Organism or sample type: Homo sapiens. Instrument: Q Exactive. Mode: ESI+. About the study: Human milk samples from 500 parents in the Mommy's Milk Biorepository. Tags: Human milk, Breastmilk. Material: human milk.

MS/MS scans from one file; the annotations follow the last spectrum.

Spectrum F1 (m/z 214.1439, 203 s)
strong (>30%): 80.0497 [C5H6N+] 81.0337 [C5H5O+] 126.1278 [C8H16N+ (loss of C3H4O3)] 168.1385 [C10H18NO+ (loss of CH2O2)] 214.1438 [C11H20NO3+ precursor]
medium (5-30%): 55.0547 [C4H7+] 69.0703 [C5H9+] 70.0654 [C4H8N+] 72.0811 [C4H10N+] 81.0701 [C6H9+] 83.0857 [C6H11+] 86.0965 [C5H12N+] 88.0758 [C4H10NO+] 95.0856 [C7H11+] 97.0649 [C6H9O+] 99.0441 [C5H7O2+] 100.1120 [C6H14N+] 109.1015 [C8H13+] 121.1012 [C9H13+ (loss of C2H7NO3)] 123.0804 [C8H11O+ (loss of C3H9NO2)] 133.1014 [C10H13+ (loss of CH7NO3)] 150.1279 [C10H16N+ (loss of CH2O2 + H2O)] 169.1414 172.1332 [C9H18NO2+ (loss of C2H2O)] 186.0792 187.0871 188.0704 197.0712
weak (<5%): 71.0496 [C4H7O+] 84.0809 [C5H10N+] 85.0649 [C5H9O+] 100.0755 [C5H10NO+] 107.0854 [C8H11+] 113.0600 [C6H9O2+] 160.0763 169.1702
Spectrum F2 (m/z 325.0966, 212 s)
strong (>30%): 108.0445 [C6H6NO+] 142.0612 [C5H8N3O2+] 156.0115 [C6H6NO2S+] 325.0966 [C13H17N4O4S+ precursor]
medium (5-30%): 85.0286 92.0496 [C6H6N+] 157.0150 170.0926 [C7H12N3O2+] 297.0654
weak (<5%): 74.0967 80.9479 110.0600 [C6H8NO+] 231.0883 232.0392
Spectrum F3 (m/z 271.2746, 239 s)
strong (>30%): 72.0811 [C4H10N+] 254.2481 [C16H32NO+ (loss of NH3)] 271.2747 [C16H35N2O+ precursor]
medium (5-30%): 95.0856 [C7H11+] 109.1013 [C8H13+] 183.1746 [C12H23O+ (loss of C4H12N2)] 228.1961 255.2516
weak (<5%): 175.1483
Spectrum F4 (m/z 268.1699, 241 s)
strong (>30%): 268.1699 [C18H22NO+ precursor]
medium (5-30%): 159.0681 [C10H9NO+•]
weak (<5%): 56.0500 [C3H6N+] 57.0704 [C4H9+] 67.0545 [C5H7+] 90.9304 102.0550 109.1014 [C8H13+] 122.0602 [C7H8NO+] 126.1275 [C8H16N+] 160.0763 [C10H10NO+] 169.1225 172.0758 [C11H10NO+ (loss of C7H12)] 184.0758 [C12H10NO+ (loss of C6H12)] 198.0914 [C13H12NO+ (loss of C5H10)] 199.0992 [C13H13NO+•] 250.1784 256.8230
Spectrum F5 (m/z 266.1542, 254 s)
strong (>30%): 266.1541 [C18H20NO+ precursor]
medium (5-30%): 79.0545 [C6H7+] 107.0858 [C8H11+] 159.0679 [C10H9NO+•] 160.0759 [C10H10NO+] 172.0759 [C11H10NO+ (loss of C7H10)] 184.0766 [C12H10NO+ (loss of C6H10)] 196.0756 [C13H10NO+ (loss of C5H10)] 198.0916 [C13H12NO+ (loss of C5H8)] 199.0995 [C13H13NO+•] 238.1223 [C16H16NO+ (loss of C2H4)]
weak (<5%): 59.0496 [C3H7O+] 104.0556 116.9980 129.8379 161.9299 185.0834 [C12H11NO+•] 193.1494 208.0960 212.7737 227.2672
Spectrum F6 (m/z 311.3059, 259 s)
strong (>30%): 72.0811 [C4H10N+] 86.0965 [C5H12N+] 296.3313 311.3057 [C19H39N2O+ precursor]
medium (5-30%): 57.0703 [C4H9+] 69.0703 [C5H9+] 73.0954 73.9741 81.0702 [C6H9+] 85.1014 [C6H13+] 91.0543 [C7H7+] 95.0856 [C7H11+] 105.0698 [C8H9+] 107.9669 121.1011 [C9H13+] 139.1435 156.0113 156.0769 186.0374 214.0322 270.0630 294.2795 [C19H36NO+ (loss of NH3)] 295.2282
weak (<5%): 54.0217 138.9560
Spectrum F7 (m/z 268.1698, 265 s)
strong (>30%): 268.1697 [C18H22NO+ precursor]
medium (5-30%): 70.0655 [C4H8N+] 184.0758 [C12H10NO+ (loss of C6H12)]
weak (<5%): 57.0704 [C4H9+] 67.0546 [C5H7+] 69.0702 [C5H9+] 73.0399 79.9883 81.0701 [C6H9+] 83.0858 [C6H11+] 85.0650 [C5H9O+] 104.8740 109.1012 [C8H13+] 111.0437 111.9753 132.9871 159.0680 [C10H9NO+•] 160.0758 [C10H10NO+] 172.0757 [C11H10NO+ (loss of C7H12)] 183.0681 [C12H9NO+•] 197.0838 198.0915 [C13H12NO+ (loss of C5H10)] 210.0910 [C14H12NO+ (loss of C4H10)] 211.0995 [C14H13NO+•] 225.1154 251.2010 252.1506
Spectrum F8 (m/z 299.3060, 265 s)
strong (>30%): 72.0811 [C4H10N+] 282.2794 [C18H36NO+ (loss of NH3)] 299.3059 [C18H39N2O+ precursor]
medium (5-30%): 57.0704 [C4H9+] 71.0858 [C5H11+] 95.0856 [C7H11+] 211.2058 [C14H27O+ (loss of C4H12N2)] 283.2827
Spectrum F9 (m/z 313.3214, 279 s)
strong (>30%): 72.0811 [C4H10N+] 296.2950 [C19H38NO+ (loss of NH3)] 313.3214 [C19H41N2O+ precursor]
medium (5-30%): 57.0703 [C4H9+] 81.0700 [C6H9+] 89.1074 [C4H13N2+] 95.0855 [C7H11+] 102.0550 123.1167 [C9H15+] 296.3301 297.2987
weak (<5%): 272.2014
Spectrum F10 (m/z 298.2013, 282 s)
strong (>30%): 102.0551 [C4H8NO2+ from *NC1CCOC1=O] 197.1537 [C12H21O2+ from *C(=O)CC(=O)CCCCCCCCC]
medium (5-30%): 56.0500 [C3H6N+] 57.0704 [C4H9+ from *CCCC] 71.0859 [C5H11+ from *CCCCC] 74.0604 [C3H8NO+] 81.0701 [C6H9+] 85.1014 [C6H13+ from *CCCCCC] 95.0856 [C7H11+] 98.0601 [C5H8NO+] 155.1433 [C10H19O+ from *C(=O)CCCCCCCCC] 198.1572 282.2793 298.2021 [C16H28NO4+ precursor]
Spectrum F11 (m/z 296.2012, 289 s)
strong (>30%): 185.0836 [C12H11NO+•] 296.2011 [C20H26NO+ precursor]
medium (5-30%): 184.0760 [C12H10NO+]
weak (<5%): 57.0703 [C4H9+] 76.9989 80.9481 81.0699 [C6H9+] 82.9452 83.0858 [C6H11+] 90.9766 95.0856 [C7H11+] 102.0295 135.1170 [C10H15+] 148.0759 [C9H10NO+] 159.0680 [C10H9NO+•] 172.0757 [C11H10NO+] 186.0877 209.0821 278.9212
Spectrum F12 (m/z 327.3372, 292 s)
strong (>30%): 72.0811 [C4H10N+] 310.3107 [C20H40NO+ (loss of NH3)] 327.3372 [C20H43N2O+ precursor]
medium (5-30%): 57.0704 [C4H9+] 71.0859 [C5H11+] 95.0856 [C7H11+] 311.3141
weak (<5%): 81.0701 [C6H9+] 83.0857 [C6H11+] 85.1013 [C6H13+] 89.1074 [C4H13N2+] 109.1012 [C8H13+] 239.2370 [C16H31O+ (loss of C4H12N2)] 256.2636 [C16H34NO+ (loss of C4H9N)]
Spectrum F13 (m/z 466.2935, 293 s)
strong (>30%): 140.0682 325.2741 [C20H37O3+]
medium (5-30%): 55.0548 [C4H7+] 66.9606 67.0547 [C5H7+] 69.0703 [C5H9+] 72.9995 81.0701 [C6H9+] 89.0599 [C4H9O2+] 90.9767 95.0855 [C7H11+] 97.0648 [C6H9O+] 121.1017 [C9H13+] 133.0861 [C6H13O3+] 133.8902 141.9663 158.9469 239.1495 326.2773
Spectrum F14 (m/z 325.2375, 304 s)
strong (>30%): 165.1275 [C11H17O+] 209.1174 [C12H17O3+] 237.1124 307.2270 [C19H31O3+ (loss of H2O)]
medium (5-30%): 55.0548 [C4H7+] 57.0704 [C4H9+] 69.0703 [C5H9+] 71.0859 [C5H11+] 72.0811 81.0701 [C6H9+] 95.0491 [C6H7O+] 95.0856 [C7H11+] 98.9843 99.0805 [C6H11O+] 105.0699 [C8H9+] 107.0857 [C8H11+] 109.0650 [C7H9O+] 109.1012 [C8H13+] 111.0441 [C6H7O2+] 121.1012 [C9H13+] 139.1122 [C9H15O+] 153.0547 [C8H9O3+] 163.1116 [C11H15O+] 181.0493 181.1589 [C12H21O+] 210.1207 238.1155 261.2219 [C18H29O+ (loss of CH2O2 + H2O)] 269.1386 279.2316 [C18H31O2+ (loss of CH2O2)] 289.2164 [C19H29O2+ (loss of 2 H2O)] 290.2204 308.2305 308.2950 310.3107
weak (<5%): 293.1742
Spectrum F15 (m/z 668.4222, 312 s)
strong (>30%): 85.0286 [C4H5O2+] 135.1169 [C10H15+] 153.1275 [C10H17O+] 171.1380 [C10H19O2+]
medium (5-30%): 57.0340 [C3H5O+] 69.0702 [C5H9+] 71.0495 [C4H7O+] 83.0493 [C5H7O+] 97.0649 [C6H9O+] 111.0441 [C6H7O2+] 129.0547 [C6H9O3+] 153.0547 [C8H9O3+] 154.1308 172.1413 189.1486 [C10H21O3+] 239.0915 [C12H15O5+]
weak (<5%): 81.0701 [C6H9+] 95.0856 [C7H11+] 107.0856 [C8H11+] 147.0653 [C6H11O4+]
Spectrum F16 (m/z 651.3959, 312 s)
strong (>30%): 85.0286 [C4H5O2+] 135.1169 [C10H15+] 153.1275 [C10H17O+] 171.1380 [C10H19O2+]
medium (5-30%): 57.0340 [C3H5O+] 69.0702 [C5H9+] 71.0494 [C4H7O+] 81.0701 [C6H9+] 83.0493 [C5H7O+] 83.0857 [C6H11+] 95.0856 [C7H11+] 97.0649 [C6H9O+] 107.0855 [C8H11+] 111.0442 [C6H7O2+] 129.0546 [C6H9O3+] 153.0545 [C8H9O3+] 154.1307 172.1417 189.1489 [C10H21O3+] 239.0912 [C12H15O5+] 275.1126 [C12H19O7+] 504.3173
weak (<5%): 79.0542 [C6H7+] 95.0491 [C6H7O+] 109.1014 [C8H13+] 157.0493 [C7H9O4+] 177.9201 293.1233 [C12H21O8+] 380.0502 399.3374 568.7341 575.9541
Spectrum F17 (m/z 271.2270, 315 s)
strong (>30%): 55.0547 [C4H7+] 57.0704 [C4H9+] 67.0546 [C5H7+] 69.0703 [C5H9+] 71.0859 [C5H11+] 81.0701 [C6H9+] 83.0857 [C6H11+] 90.9767 95.0857 [C7H11+] 97.1013 [C7H13+] 99.0805 [C6H11O+] 109.1013 [C8H13+] 111.1170 [C8H15+] 119.0855 [C9H11+] 121.1013 [C9H13+] 135.1169 [C10H15+] 137.1326 [C10H17+] 235.2056 [C16H27O+ (loss of 2 H2O)] 271.2270 [C16H31O3+ precursor]
medium (5-30%): 71.0495 [C4H7O+] 90.0914 97.0650 [C6H9O+] 105.0698 [C8H9+] 113.0961 [C7H13O+] 123.1169 [C9H15+] 127.1122 [C8H15O+] 131.8487 133.1012 [C10H13+] 153.1274 [C10H17O+] 167.1355 203.2047 210.2414 215.9041 217.1944 [C16H25+ (loss of 3 H2O)] 225.2215 [C15H29O+ (loss of CH2O2)] 253.2158 [C16H29O2+ (loss of H2O)]
Spectrum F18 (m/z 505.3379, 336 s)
strong (>30%): 135.1169 [C10H15+] 153.1275 [C10H17O+] 171.1380 [C10H19O2+]
medium (5-30%): 69.0702 81.0701 [C6H9+] 93.0700 [C7H9+] 95.0856 [C7H11+] 97.0649 [C6H9O+] 107.0856 [C8H11+] 136.1203 154.1308 172.1414 461.2637
weak (<5%): 109.1013 [C8H13+]

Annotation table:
F1 (214.1439): Likely formula C11H19NO3 ([M+H]+, ion C11H20NO3+). Class: Carboxylic acids and derivatives.
Chance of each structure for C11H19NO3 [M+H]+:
- 2-(hex-2-enoylamino)-3-methylbutanoic acid, CCCC=CC(=O)NC(C(=O)O)C(C)C (in silico): 0.13
- 4-methyl-2-[[(Z)-4-oxopent-2-en-2-yl]amino]pentanoic acid, CC(=O)C=C(C)NC(CC(C)C)C(=O)O: 0.11
- none of these: 0.76
F2 (325.0966): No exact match. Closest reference: sulfacytine, CCn1ccc(NS(=O)(=O)c2ccc(N)cc2)nc1=O ([M+H]+ 295.0859), shifted by +30.0106 (+CH2O). (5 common, 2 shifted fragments) Formula C13H16N4O4S, [M+H]+. The scaffold is a hypothesis.
F3 (271.2746): Likely formula C16H34N2O ([M+H]+, ion C16H35N2O+). Class: Fatty Acyls.
Chance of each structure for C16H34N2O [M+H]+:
- putrescine-C12:0, CCCCCCCCCCCC(=O)NCCCCN: 0.30
- none of these: 0.70
F4 (268.1699): Likely formula C18H21NO ([M+H]+, ion C18H22NO+). Class: Quinolines and derivatives.
Chance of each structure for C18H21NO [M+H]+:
- 2-nona-3,6-dienyl-1H-quinolin-4-one, CCC=CCC=CCCc1cc(=O)c2ccccc2[nH]1: 0.30
- none of these: 0.70
F5 (266.1542): Ion C18H20NO+; neutral C18H19NO, RDBE 10; structure open.
F6 (311.3059): Ion formula C19H39N2O+; adduct and structure open.
F7 (268.1698): Ion C18H22NO+; neutral C18H21NO, RDBE 9; structure open.
F8 (299.3060): Ion formula C18H39N2O+; adduct and structure open. Class: Fatty Acyls.
F9 (313.3214): Likely formula C19H40N2O ([M+H]+, ion C19H41N2O+).
F10 (298.2013): [M+H]+, C16H27NO4, C(CC)CCCCCCC(=O)CC(=O)NC1CCOC1=O, 3-oxo-C12 homoserine lactone [level 2]. Compound class: Organic acids and derivatives > Carboxylic acids and derivatives.
F11 (296.2012): Ion formula C20H26NO+; adduct and structure open.
F12 (327.3372): [M+H]+ of palmitoylputrescine (C20H42N2O); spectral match. C(N)CCCNC(=O)CCCCCCCCCCCCCCC Branching and double-bond position are not determined by this spectrum. Belongs to Lipids and lipid-like molecules / Fatty Acyls.
F13 (466.2935): Fragments are those of a lysophosphatidylethanolamine. Mass fits LPE 17:1, C22H44NO7P, as [M+H]+.
F14 (325.2375): Likely formula C19H32O4 ([M+H]+, ion C19H33O4+).
F15 (668.4222): Likely formula C32H58O13 ([M+NH4]+, ion C32H62NO13+).
Chance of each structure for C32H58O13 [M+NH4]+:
- Rha-Rha-C10-C10, CCCCCCCC(CC(=O)O)OC(=O)CC(CCCCCCC)OC1OC(C)C(O)C(O)C1OC1OC(C)C(O)C(O)C1O: 0.33
- CCCCCCCC(CC(=O)O)OC(=O)CC(CCCCCCC)OC1OC(C)C(O)C(OC2OC(C)C(O)C(O)C2O)C1O: 0.06
- none of these: 0.61
F16 (651.3959): Likely formula C32H58O13 ([M+H]+, ion C32H59O13+).
Chance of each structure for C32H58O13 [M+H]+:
- Rha-Rha-C10-C10, CCCCCCCC(CC(=O)O)OC(=O)CC(CCCCCCC)OC1OC(C)C(O)C(O)C1OC1OC(C)C(O)C(O)C1O: 0.19
- CCCCCCCC(CC(=O)O)OC(=O)CC(CCCCCCC)OC1OC(C)C(O)C(OC2OC(C)C(O)C(O)C2O)C1O: 0.05
- none of these: 0.76
F17 (271.2270): Ion formula C16H31O3+; adduct and structure open.
F18 (505.3379): Rha-C10-C10, C26H48O9, [M+H]+, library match (level 2). SMILES CCCCCCCC(CC(=O)O)OC(=O)CC(CCCCCCC)OC1OC(C)C(O)C(O)C1O Isomers are not excluded. Compound class: Fatty Acyls.
